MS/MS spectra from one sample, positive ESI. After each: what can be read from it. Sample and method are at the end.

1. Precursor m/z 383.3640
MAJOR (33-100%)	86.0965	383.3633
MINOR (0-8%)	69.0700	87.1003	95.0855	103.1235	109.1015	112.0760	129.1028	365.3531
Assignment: Ion C23H47N2O2+, likely [M+H]+ of C23H46N2O2; structure open. Retention time: 10.5 min.
Fragment ions: 383.3633 C23H47N2O2+ precursor; 365.3531 C23H45N2O+; 129.1028 C6H13N2O+; 112.0760 C6H10NO+; 109.1015 C8H13+; 103.1235 C5H15N2+; 95.0855 C7H11+; 86.0965 C5H12N+; 69.0700 C5H9+

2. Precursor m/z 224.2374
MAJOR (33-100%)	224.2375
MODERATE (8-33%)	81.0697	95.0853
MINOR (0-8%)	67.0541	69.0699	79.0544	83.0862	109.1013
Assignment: Ion formula C15H30N+; adduct and structure open. Retention time: 9.2 min.
Fragment ions: 224.2375 C15H30N+ precursor; 109.1013 C8H13+; 95.0853 C7H11+; 83.0862 C6H11+; 81.0697 C6H9+; 79.0544 C6H7+; 69.0699 C5H9+; 67.0541 C5H7+

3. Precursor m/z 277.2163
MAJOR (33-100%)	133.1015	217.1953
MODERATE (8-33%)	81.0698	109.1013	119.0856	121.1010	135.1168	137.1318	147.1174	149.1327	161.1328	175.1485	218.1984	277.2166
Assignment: Ion formula C18H29O2+; adduct and structure open. Retention time: 14.3 min.
Fragment ions: 277.2166 C18H29O2+ precursor; 217.1953 C16H25+; 175.1485 C13H19+; 161.1328 C12H17+; 149.1327 C11H17+; 147.1174 C11H15+; 137.1318 C10H17+; 135.1168 C10H15+; 133.1015 C10H13+; 121.1010 C9H13+; 119.0856 C9H11+; 109.1013 C8H13+; 81.0698 C6H9+

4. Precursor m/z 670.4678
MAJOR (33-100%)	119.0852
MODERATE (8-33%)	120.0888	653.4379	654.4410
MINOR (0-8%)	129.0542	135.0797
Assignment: Best ion formula, uncertain: C40H64NO7+. Retention time: 19.0 min.
Fragment ions: 653.4379 C40H61O7+; 129.0542 C6H9O3+; 119.0852 C9H11+

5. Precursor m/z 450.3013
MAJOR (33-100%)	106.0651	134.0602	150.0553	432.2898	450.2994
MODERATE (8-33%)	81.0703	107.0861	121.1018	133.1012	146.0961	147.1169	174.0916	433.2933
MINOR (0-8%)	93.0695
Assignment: Best ion formula, uncertain: C29H40NO3+. Retention time: 12.6 min.
Fragment ions: 450.2994 C29H40NO3+ precursor; 432.2898 C29H38NO2+; 174.0916 C11H12NO+; 150.0553 C8H8NO2+; 147.1169 C11H15+; 146.0961 C10H12N+; 134.0602 C8H8NO+; 133.1012 C10H13+; 121.1018 C9H13+; 107.0861 C8H11+; 106.0651 C7H8N+; 93.0695 C7H9+; 81.0703 C6H9+

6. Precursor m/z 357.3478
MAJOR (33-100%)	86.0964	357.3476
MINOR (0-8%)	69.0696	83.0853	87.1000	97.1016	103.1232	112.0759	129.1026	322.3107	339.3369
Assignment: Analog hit: 3-hydroxytetradecanoyl cadaverine | CCCCCCCCCCCC(O)CC(=O)NCCCCCN | [M+H]+ | delta +28.0313 | +C2H4. Likely C21H44N2O2, observed as [M+H]+. Most simply C2H4 more (chain two carbons longer, or two methyls), position undetermined. Retention time: 10.2 min.
Fragment ions: 357.3476 C21H45N2O2+ precursor; 322.3107 C21H40NO+; 129.1026 C6H13N2O+; 112.0759 C6H10NO+; 103.1232 C5H15N2+; 97.1016 C7H13+; 86.0964 C5H12N+; 83.0853 C6H11+; 69.0696 C5H9+

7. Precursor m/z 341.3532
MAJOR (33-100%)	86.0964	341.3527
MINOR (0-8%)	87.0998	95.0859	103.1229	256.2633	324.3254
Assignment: Ion C21H45N2O+, likely [M+H]+ of C21H44N2O; structure open. Class: Fatty Acyls. Retention time: 11.4 min.
Possible structures for C21H44N2O [M+H]+ (probability): N-(5-aminopentyl)hexadecanamide, CCCCCCCCCCCCCCCC(=O)NCCCCCN (in silico) (0.11); other (0.89)
Fragment ions: 341.3527 C21H45N2O+ precursor; 324.3254 C21H42NO+; 256.2633 C16H34NO+; 95.0859 C7H11+; 86.0964 C5H12N+

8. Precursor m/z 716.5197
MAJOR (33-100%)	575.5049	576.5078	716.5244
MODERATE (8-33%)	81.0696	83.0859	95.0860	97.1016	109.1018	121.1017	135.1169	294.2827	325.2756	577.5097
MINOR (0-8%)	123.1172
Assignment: Level 3: PE 34:2 | C39H74NO8P | [M+H]+. Retention time: 22.1 min.
Fragment ions: 716.5244 C39H75NO8P+ precursor; 575.5049 C37H67O4+; 135.1169 C10H15+; 123.1172 C9H15+; 121.1017 C9H13+; 109.1018 C8H13+; 97.1016 C7H13+; 95.0860 C7H11+; 83.0859 C6H11+; 81.0696 C6H9+

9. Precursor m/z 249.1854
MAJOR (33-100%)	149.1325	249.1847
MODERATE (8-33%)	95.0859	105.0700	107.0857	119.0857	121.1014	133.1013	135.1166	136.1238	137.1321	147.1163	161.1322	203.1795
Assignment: Ion formula C16H25O2+; adduct and structure open. Retention time: 11.7 min.
Fragment ions: 249.1847 C16H25O2+ precursor; 203.1795 C15H23+; 161.1322 C12H17+; 149.1325 C11H17+; 147.1163 C11H15+; 137.1321 C10H17+; 135.1166 C10H15+; 133.1013 C10H13+; 121.1014 C9H13+; 119.0857 C9H11+; 107.0857 C8H11+; 105.0700 C8H9+; 95.0859 C7H11+

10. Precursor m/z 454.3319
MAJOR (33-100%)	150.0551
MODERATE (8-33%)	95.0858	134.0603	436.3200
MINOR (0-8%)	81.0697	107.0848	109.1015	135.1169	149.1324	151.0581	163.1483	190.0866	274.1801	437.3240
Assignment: Ion formula C29H44NO3+; adduct and structure open. Class: Prenol lipids. Retention time: 12.9 min.
Fragment ions: 436.3200 C29H42NO2+; 190.0866 C11H12NO2+; 150.0551 C8H8NO2+; 135.1169 C10H15+; 134.0603 C8H8NO+; 107.0848 C8H11+; 95.0858 C7H11+; 81.0697 C6H9+

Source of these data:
Species: Burkholderia
Acquired on: impact
This injection: time: 24 h; strain: Burkholderia multivorans ATCC 17616; extract: ethyl acetate; medium: LB
Title: Burkholderia trimethoprim LB
